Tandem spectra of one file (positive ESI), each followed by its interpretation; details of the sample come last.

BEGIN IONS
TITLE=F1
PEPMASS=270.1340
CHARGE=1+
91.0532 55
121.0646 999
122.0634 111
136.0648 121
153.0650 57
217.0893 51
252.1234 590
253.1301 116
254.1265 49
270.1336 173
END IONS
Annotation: Ion C13H20NO5+, likely [M+H]+ of C13H19NO5; structure open. RT 0.7 min.
Peak assignments: 121.0646 C8H9O+; 252.1234 C13H18NO4+ (H2O lost); 253.1301 C13H19NO4+•; 270.1336 precursor

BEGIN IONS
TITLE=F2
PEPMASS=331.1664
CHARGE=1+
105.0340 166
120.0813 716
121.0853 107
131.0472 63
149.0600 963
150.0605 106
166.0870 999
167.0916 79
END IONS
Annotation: Ion formula C18H23N2O4+; adduct and structure open. Class: Carboxylic acids and derivatives. RT 1.1 min.
Peak assignments: 105.0340 C7H5O+; 120.0813 C8H10N+; 149.0600 C9H9O2+; 166.0870 C9H12NO2+

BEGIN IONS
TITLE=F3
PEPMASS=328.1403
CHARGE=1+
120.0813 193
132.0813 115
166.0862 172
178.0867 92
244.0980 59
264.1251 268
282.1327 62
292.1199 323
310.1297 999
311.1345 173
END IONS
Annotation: Ion C15H22NO7+, likely [M+H]+ of C15H21NO7; structure open. RT 1.3 min.
Peak assignments: 120.0813 C8H10N+; 132.0813 C9H10N+; 166.0862 C9H12NO2+; 178.0867 C10H12NO2+; 244.0980 C14H14NO3+ (CH8O4 lost); 310.1297 C15H20NO6+ (H2O lost)

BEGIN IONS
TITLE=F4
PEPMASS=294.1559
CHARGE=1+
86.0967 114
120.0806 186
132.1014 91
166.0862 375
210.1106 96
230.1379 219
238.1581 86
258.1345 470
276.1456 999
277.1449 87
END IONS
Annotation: Ion C12H24NO7+, likely [M+H]+ of C12H23NO7; structure open. RT 1.1 min.
Peak assignments: 86.0967 C5H12N+; 120.0806 C8H10N+; 132.1014 C6H14NO2+; 166.0862 C9H12NO2+; 258.1345 C12H20NO5+ (2 H2O lost); 276.1456 C12H22NO6+ (H2O lost)
Ranked candidates for C12H23NO7 [M+H]+: CC(C)CC(NC(C=O)C(O)C(O)C(O)CO)C(=O)O, p=10%; CCC(C)C(NC(C=O)C(O)C(O)C(O)CO)C(=O)O (in silico), p=6%; other, p=84%

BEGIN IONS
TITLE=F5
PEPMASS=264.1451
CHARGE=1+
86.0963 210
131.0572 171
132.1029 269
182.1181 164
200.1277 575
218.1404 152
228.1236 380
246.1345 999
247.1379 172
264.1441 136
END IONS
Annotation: Ion C11H22NO6+, likely [M+H]+ of C11H21NO6; structure open. Class: Carboxylic acids and derivatives. RT 0.6 min.
Peak assignments: 86.0963 C5H12N+; 132.1029 C6H14NO2+; 182.1181 C10H16NO2+ (CH6O4 lost); 200.1277 C10H18NO3+ (CH2O2 + H2O lost); 228.1236 C11H18NO4+ (2 H2O lost); 246.1345 C11H20NO5+ (H2O lost); 264.1441 precursor
Ranked candidates for C11H21NO6 [M+H]+: CC(C)CC(NCC(=O)C(O)C(O)CO)C(=O)O, p=8%; CC(C)CC(NC1OC(CO)C(O)C1O)C(=O)O (in silico), p=3%; CC(C)CC(NC(=O)CC(O)C(O)CO)C(=O)O (in silico), p=3%; other, p=86%

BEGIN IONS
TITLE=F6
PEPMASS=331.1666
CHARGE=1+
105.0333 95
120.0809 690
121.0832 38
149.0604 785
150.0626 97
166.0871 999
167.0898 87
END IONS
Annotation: Ion formula C18H23N2O4+; adduct and structure open. RT 1.1 min.
Peak assignments: 105.0333 C7H5O+; 120.0809 C8H10N+; 149.0604 C9H9O2+; 166.0871 C9H12NO2+

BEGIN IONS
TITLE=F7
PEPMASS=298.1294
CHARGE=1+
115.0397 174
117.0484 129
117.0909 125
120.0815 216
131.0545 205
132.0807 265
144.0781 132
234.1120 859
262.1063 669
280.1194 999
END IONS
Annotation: Ion formula C14H20NO6+; adduct and structure open. RT 1.6 min.
Peak assignments: 115.0397 C5H7O3+; 117.0909 C6H13O2+; 120.0815 C8H10N+; 132.0807 C9H10N+; 234.1120 C13H16NO3+ (CH2O2 + H2O lost); 280.1194 C14H18NO5+ (H2O lost)

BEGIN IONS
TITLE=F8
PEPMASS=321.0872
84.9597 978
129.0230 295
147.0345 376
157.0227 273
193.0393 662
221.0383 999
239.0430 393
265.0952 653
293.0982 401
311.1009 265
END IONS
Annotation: Not annotated. RT 1.6 min.

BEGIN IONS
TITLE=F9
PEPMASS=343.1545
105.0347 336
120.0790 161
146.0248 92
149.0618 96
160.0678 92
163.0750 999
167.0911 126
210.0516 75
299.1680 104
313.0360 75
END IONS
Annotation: No confident match or formula. RT 1.2 min.

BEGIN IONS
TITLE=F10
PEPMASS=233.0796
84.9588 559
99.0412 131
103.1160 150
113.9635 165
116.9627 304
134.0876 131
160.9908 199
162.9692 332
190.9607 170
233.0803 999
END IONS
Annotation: Unassigned. RT 1.3 min.

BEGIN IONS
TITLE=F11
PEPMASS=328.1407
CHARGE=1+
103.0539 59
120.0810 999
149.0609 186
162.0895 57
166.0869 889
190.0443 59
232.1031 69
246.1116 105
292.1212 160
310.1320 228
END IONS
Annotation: Ion C15H22NO7+, likely [M+H]+ of C15H21NO7; structure open. RT 1.1 min.
Peak assignments: 103.0539 C8H7+; 120.0810 C8H10N+; 149.0609 C9H9O2+; 166.0869 C9H12NO2+

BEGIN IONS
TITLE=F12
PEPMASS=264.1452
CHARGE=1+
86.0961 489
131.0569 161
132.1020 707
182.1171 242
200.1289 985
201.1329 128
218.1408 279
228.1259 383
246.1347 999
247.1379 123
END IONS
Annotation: Ion C11H22NO6+, likely [M+H]+ of C11H21NO6; structure open. RT 0.6 min.
Peak assignments: 86.0961 C5H12N+; 132.1020 C6H14NO2+; 182.1171 C10H16NO2+ (CH6O4 lost); 200.1289 C10H18NO3+ (CH2O2 + H2O lost); 246.1347 C11H20NO5+ (H2O lost)
Ranked candidates for C11H21NO6 [M+H]+: CC(C)CC(NCC(=O)C(O)C(O)CO)C(=O)O, p=8%; CC(C)CC(NC1OC(CO)C(O)C1O)C(=O)O (in silico), p=3%; CC(C)CC(NC(=O)CC(O)C(O)CO)C(=O)O (in silico), p=3%; other, p=86%

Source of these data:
Species: Homo sapiens
Mass spectrometer: maXis
Recent antibiotic use: <6 months
Clinical group: rotavirus vaccine responder
Extract: ethanol extraction
Material: stool
Study: CMI - UVA Fecal Metabolomics 10.11.2018
